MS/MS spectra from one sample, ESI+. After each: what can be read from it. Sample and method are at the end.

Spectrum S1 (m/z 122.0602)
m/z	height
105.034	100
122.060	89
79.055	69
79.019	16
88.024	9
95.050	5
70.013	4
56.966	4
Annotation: Ion formula C7H8NO+; adduct and structure open. Class: Benzene and substituted derivatives. Estimated probability 1.00. CE 27.5.
Assigned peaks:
  122.060: precursor
  105.034: C7H5O+ (loss of NH3)
  95.050: C6H7O+ (loss of HCN)
  79.055: C6H7+ (loss of HNCO)
  79.019: C5H3O+ (loss of C2H5N)

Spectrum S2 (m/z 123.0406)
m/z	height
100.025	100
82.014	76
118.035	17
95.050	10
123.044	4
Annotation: No confident match or formula. CE 27.5.

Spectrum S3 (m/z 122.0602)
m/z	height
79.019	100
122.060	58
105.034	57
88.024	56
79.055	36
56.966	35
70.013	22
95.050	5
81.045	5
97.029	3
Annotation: Ion formula C7H8NO+; adduct and structure open. Class: Benzene and substituted derivatives. Estimated probability 1.00. CE 27.5.
Assigned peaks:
  122.060: precursor
  105.034: C7H5O+ (loss of NH3)
  95.050: C6H7O+ (loss of HCN)
  79.055: C6H7+ (loss of HNCO)
  79.019: C5H3O+ (loss of C2H5N)

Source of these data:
Organism listed for the study: Taxus wallichiana var. chinensis
Mass spectrometer: Q Exactive
Project: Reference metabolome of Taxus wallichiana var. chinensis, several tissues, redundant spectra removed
